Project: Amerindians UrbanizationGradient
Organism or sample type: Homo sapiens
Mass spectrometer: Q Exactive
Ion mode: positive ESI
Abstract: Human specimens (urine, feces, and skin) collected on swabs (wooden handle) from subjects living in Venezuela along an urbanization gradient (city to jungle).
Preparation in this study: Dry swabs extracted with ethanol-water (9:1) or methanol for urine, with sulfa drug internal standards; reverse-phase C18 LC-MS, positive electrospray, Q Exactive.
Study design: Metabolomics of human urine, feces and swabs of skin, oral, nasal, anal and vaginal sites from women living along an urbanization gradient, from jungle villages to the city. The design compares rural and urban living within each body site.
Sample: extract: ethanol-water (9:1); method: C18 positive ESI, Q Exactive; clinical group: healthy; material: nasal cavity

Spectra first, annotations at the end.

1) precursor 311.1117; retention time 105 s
[57.034,75] [C3H5O+], [61.029,75] [C2H5O2+], [70.065,92], [71.049,69] [C4H7O+], [85.028,99] [C4H5O2+], [95.086,102] [C7H11+], [99.044,158] [C5H7O2+], [103.039,234] [C4H7O3+], [107.086,58] [C8H11+], [123.080,87]
[125.060,72] [C7H9O2+ (C8H10O5 lost)], [125.096,99], [127.112,88] [C8H15O+ (C7H4O6 lost)], [135.080,79] [C9H11O+ (C6H8O6 lost)], [149.096,77] [C10H13O+ (C5H6O6 lost)], [163.075,74] [C10H11O2+ (C5H8O5 lost)], [181.086,125] [C10H13O3+ (C5H6O4 lost)], [182.057,105] [C9H10O4+•], [191.071,138] [C11H11O3+ (C4H8O4 lost)], [192.079,218] [C11H12O3+•]
[195.101,127] [C11H15O3+ (C4H4O4 lost)], [197.081,490] [C10H13O4+ (C5H6O3 lost)], [206.057,307] [C11H10O4+•], [209.081,118] [C11H13O4+ (C4H6O3 lost)], [219.066,76] [C12H11O4+ (C3H8O3 lost)], [220.073,140] [C12H12O4+•], [221.081,999] [C12H13O4+ (C3H6O3 lost)], [223.096,201] [C12H15O4+ (C3H4O3 lost)], [236.068,416] [C12H12O5+•], [247.096,132] [C14H15O4+ (CH2O2 + H2O lost)]
[251.091,321] [C13H15O5+ (C2H4O2 lost)], [263.090,88], [275.091,173] [C15H15O5+ (2 H2O lost)], [293.101,90] [C15H17O6+ (H2O lost)], [293.135,319], [311.111,319] [precursor]
2) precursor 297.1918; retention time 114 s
[59.050,174] [C3H7O+], [81.070,25], [87.044,57] [C4H7O2+], [89.060,999] [C4H9O2+], [95.049,30], [95.086,27], [97.065,21], [99.044,48] [C5H7O2+ (C8H22O5 lost)], [103.076,67] [C5H11O2+ (C8H18O5 lost)], [107.049,25]
[107.070,48] [C4H11O3+ (C9H18O4 lost)], [107.086,25], [109.065,43] [C7H9O+ (C6H20O6 lost)], [111.080,25], [117.055,48] [C5H9O3+ (C8H20O4 lost)], [120.081,25], [123.081,41], [126.022,25], [133.065,52] [C9H9O+ (C4H20O6 lost)], [133.086,470] [C6H13O3+ (C7H16O4 lost)]
[147.102,48] [C7H15O3+ (C6H14O4 lost)], [151.076,42] [C9H11O2+ (C4H18O5 lost)], [151.096,32], [155.032,33], [165.089,37], [168.033,24], [177.112,75] [C8H17O4+ (C5H12O3 lost)], [181.050,21], [195.123,80] [C8H19O5+ (C5H10O2 lost)], [232.929,34]
[239.126,28], [239.149,42] [C10H23O6+ (C3H6O lost)], [279.121,26]
3) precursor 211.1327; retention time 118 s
[71.050,125] [C4H7O+ (C8H12O2 lost)], [81.070,42] [C6H9+ (C6H10O3 lost)], [83.049,23] [C5H7O+ (C7H12O2 lost)], [85.065,20] [C5H9O+ (C7H10O2 lost)], [93.070,105] [C7H9+ (C5H10O3 lost)], [95.049,360] [C6H7O+ (C6H12O2 lost)], [95.086,79] [C7H11+ (C5H8O3 lost)], [97.065,22] [C6H9O+ (C6H10O2 lost)], [99.044,999] [C5H7O2+ (C7H12O lost)], [105.070,44] [C8H9+ (C4H10O3 lost)]
[107.086,66] [C8H11+ (C4H8O3 lost)], [109.065,262] [C7H9O+ (C5H10O2 lost)], [109.101,46] [C8H13+ (C4H6O3 lost)], [111.080,51] [C7H11O+ (C5H8O2 lost)], [119.086,31] [C9H11+ (C3H8O3 lost)], [123.081,60], [125.060,62] [C7H9O2+ (C5H10O lost)], [125.096,22], [133.101,128] [C10H13+ (C2H6O3 lost)], [135.081,165] [C9H11O+ (C3H8O2 lost)]
[147.081,32] [C10H11O+ (C2H8O2 lost)], [147.117,34], [151.076,27] [C9H11O2+ (C3H8O lost)], [151.112,137] [C10H15O+ (C2H4O2 lost)], [153.091,207] [C9H13O2+ (C3H6O lost)], [165.091,43], [165.128,42] [C11H17O+ (CH2O2 lost)], [169.122,270] [C10H17O2+ (C2H2O lost)], [175.112,61] [C12H15O+ (2 H2O lost)], [193.050,28]
[193.086,44], [193.122,107] [C12H17O2+ (H2O lost)], [211.131,75] [precursor]
4) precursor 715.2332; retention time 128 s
[92.050,54] [C6H6N+], [108.045,150] [C6H6NO+], [111.044,46] [C6H7O2+], [116.028,30], [147.080,27], [156.012,999] [C6H6NO2S+], [157.014,29], [175.075,43] [C11H11O2+], [187.112,44] [C13H15O+], [189.091,25]
[193.086,78] [C11H13O3+], [199.112,24], [211.112,23], [217.122,48] [C14H17O2+], [229.122,36], [235.134,27], [247.133,129] [C15H19O3+], [265.143,676] [C15H21O4+], [266.147,40], [271.032,691]
[272.035,34], [369.226,36]
5) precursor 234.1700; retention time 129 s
[58.066,86] [C3H8N+ (C8H16O4 lost)], [59.050,73] [C3H7O+ (C8H17NO3 lost)], [81.070,22], [85.065,29], [86.060,149] [C4H8NO+ (C7H16O3 lost)], [87.081,28], [95.086,32], [97.101,21], [102.055,55] [C4H8NO2+ (C7H16O2 lost)], [103.075,21]
[104.107,422] [C5H14NO+ (C6H10O3 lost)], [124.076,24], [125.096,36], [145.065,34], [151.076,29], [153.091,52] [C9H13O2+ (C2H11NO2 lost)], [170.118,49] [C9H16NO2+ (C2H8O2 lost)], [173.060,99], [174.063,28], [188.128,999] [C9H18NO3+ (C2H6O lost)]
[189.132,35], [216.160,66] [C11H22NO3+ (H2O lost)], [234.171,137] [precursor]
6) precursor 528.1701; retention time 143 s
[81.034,36], [97.029,28], [109.028,30], [125.060,41] [C7H9O2+], [151.039,999] [C8H7O3+], [152.043,28], [169.050,182] [C8H9O4+], [181.050,61] [C9H9O4+], [295.081,109] [C14H15O7+], [313.091,57] [C14H17O8+]
7) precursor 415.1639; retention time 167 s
[87.044,28], [89.060,59], [133.086,30], [209.048,21], [227.059,269] [C11H6FN5+•], [245.070,999] [C9H6FN8+ (C9H14O3 lost)], [246.073,45], [259.061,20], [263.080,543], [264.084,24]
[268.086,26], [415.164,301] [precursor]
8) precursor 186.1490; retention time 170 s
[55.055,23], [56.050,279] [C3H6N+ (C7H14O2 lost)], [67.055,113] [C5H7+ (C5H13NO2 lost)], [69.070,144] [C5H9+ (C5H11NO2 lost)], [70.066,20] [C4H8N+ (C6H12O2 lost)], [71.050,35] [C4H7O+ (C6H13NO lost)], [79.054,28] [C6H7+ (C4H13NO2 lost)], [81.070,42] [C6H9+ (C4H11NO2 lost)], [83.086,21], [84.960,31]
[85.065,22], [91.054,61], [93.070,63] [C7H9+ (C3H11NO2 lost)], [95.086,123] [C7H11+ (C3H9NO2 lost)], [99.081,35] [C6H11O+ (C4H9NO lost)], [107.086,32] [C8H11+ (C2H9NO2 lost)], [109.101,355] [C8H13+ (C2H7NO2 lost)], [111.081,30], [111.117,47] [C8H15+ (C2H5NO2 lost)], [119.086,92] [C9H11+ (CH9NO2 lost)]
[121.101,23], [123.081,45], [125.096,25], [136.112,58] [C9H14N+ (CH6O2 lost)], [137.096,117] [C9H13O+ (CH7NO lost)], [154.123,999] [C9H16NO+ (CH4O lost)], [155.126,42], [167.107,20], [186.149,519] [precursor]
9) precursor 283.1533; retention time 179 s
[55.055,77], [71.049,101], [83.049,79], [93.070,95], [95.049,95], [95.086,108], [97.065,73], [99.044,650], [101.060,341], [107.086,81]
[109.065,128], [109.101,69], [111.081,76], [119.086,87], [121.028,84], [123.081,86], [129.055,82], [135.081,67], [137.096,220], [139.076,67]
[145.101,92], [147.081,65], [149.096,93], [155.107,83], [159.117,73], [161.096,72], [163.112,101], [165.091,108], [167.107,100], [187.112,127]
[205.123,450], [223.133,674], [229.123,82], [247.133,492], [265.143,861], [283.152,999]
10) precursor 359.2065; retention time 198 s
[55.055,350] [C4H7+], [67.055,110] [C5H7+], [69.070,479] [C5H9+], [71.049,107] [C4H7O+], [79.055,184] [C6H7+], [81.070,142] [C6H9+], [83.086,999] [C6H11+], [93.070,173] [C7H9+], [95.049,87] [C6H7O+], [95.086,104] [C7H11+]
[97.065,195] [C6H9O+], [97.101,361] [C7H13+], [99.044,192] [C5H7O2+], [101.060,145] [C5H9O2+], [107.086,190] [C8H11+], [109.065,91] [C7H9O+], [111.081,471] [C7H11O+], [115.076,88] [C6H11O2+], [123.081,95], [125.060,191] [C7H9O2+]
[125.096,400], [129.091,210] [C7H13O2+], [139.075,100] [C8H11O2+], [143.070,667] [C7H11O3+], [143.107,106] [C8H15O2+], [153.091,91] [C9H13O2+], [157.086,135] [C8H13O3+], [161.082,168] [C7H13O4+ (C11H18O3 lost)], [175.097,311] [C8H15O4+ (C10H16O3 lost)], [189.113,97] [C9H17O4+ (C9H14O3 lost)]
[209.117,93] [C12H17O3+ (C6H14O4 lost)], [209.153,76] [C13H21O2+ (C5H10O5 lost)], [231.123,270] [C11H19O5+ (C7H12O2 lost)], [245.137,145], [341.196,74] [C18H29O6+ (H2O lost)], [359.209,336] [precursor]
11) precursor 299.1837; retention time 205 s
[55.055,235] [C4H7+], [67.055,137] [C5H7+], [69.034,105] [C4H5O+], [69.070,95] [C5H9+], [71.050,100] [C4H7O+], [81.070,189] [C6H9+], [83.050,100] [C5H7O+], [83.086,290] [C6H11+], [93.070,314] [C7H9+], [95.049,98] [C6H7O+]
[95.086,148] [C7H11+], [97.065,133] [C6H9O+], [97.101,631] [C7H13+], [99.044,178] [C5H7O2+], [107.086,294] [C8H11+ (C8H16O5 lost)], [109.065,116] [C7H9O+ (C9H18O4 lost)], [109.101,99] [C8H13+ (C8H14O5 lost)], [111.081,999] [C7H11O+ (C9H16O4 lost)], [123.081,122], [125.096,771]
[129.091,146] [C7H13O2+ (C9H14O3 lost)], [133.101,86] [C10H13+ (C6H14O5 lost)], [135.080,105] [C9H11O+ (C7H16O4 lost)], [139.076,80] [C8H11O2+ (C8H16O3 lost)], [153.091,124] [C9H13O2+ (C7H14O3 lost)], [171.102,94] [C9H15O3+ (C7H12O2 lost)], [181.086,112] [C10H13O3+ (C6H14O2 lost)], [189.112,416] [C9H17O4+ (C7H10O lost)], [211.058,353], [225.074,109]
[229.075,141], [245.153,87] [C16H21O2+ (3 H2O lost)], [247.086,319], [248.089,98], [263.164,177] [C16H23O3+ (2 H2O lost)], [271.079,223]
12) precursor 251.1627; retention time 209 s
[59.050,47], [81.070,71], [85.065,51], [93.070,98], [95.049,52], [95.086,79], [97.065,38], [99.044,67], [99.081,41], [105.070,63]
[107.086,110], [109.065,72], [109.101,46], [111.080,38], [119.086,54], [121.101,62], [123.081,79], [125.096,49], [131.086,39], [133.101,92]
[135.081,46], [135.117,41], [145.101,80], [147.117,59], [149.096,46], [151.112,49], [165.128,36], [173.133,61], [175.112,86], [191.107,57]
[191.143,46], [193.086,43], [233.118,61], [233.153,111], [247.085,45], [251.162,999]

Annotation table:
1 (311.1117): Ion formula C15H19O7+; adduct and structure open.
2 (297.1918): Ion formula C13H29O7+; adduct and structure open. Class: Organooxygen compounds.
3 (211.1327): Level 3: related to the [M+H-H2O]+ ion of Dihydrojasmonic Acid, CCCCCC1C(=O)CCC1CC(=O)O, with +O (+15.9949 Da). (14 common, 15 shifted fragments) That gives C12H19O3+. The link is tentative.
4 (715.2332): Best formula C26H42N4O17S as [M+H]+; not identified further.
5 (234.1700): Ion formula C11H24NO4+; adduct and structure open. Class: Organooxygen compounds.
6 (528.1701): Ion C23H30NO13+, likely [M+NH4]+ of C23H26O13; structure open. Class: Tannins.
7 (415.1639): Precursor ion composition C18H20FN8O3+; no structure assigned.
8 (186.1490): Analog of Val-C6:0 (CCCCCC(=O)NC(C(=O)O)C(C)C); mass difference -30.0106, -CH2O. 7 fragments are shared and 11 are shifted. Ion C10H20NO2+, neutral C10H19NO2. The link is tentative.
9 (283.1533): No annotation.
10 (359.2065): Ion formula probably C18H31O7+.
11 (299.1837): Ion formula C16H27O5+; adduct and structure open.
12 (251.1627): No annotation.
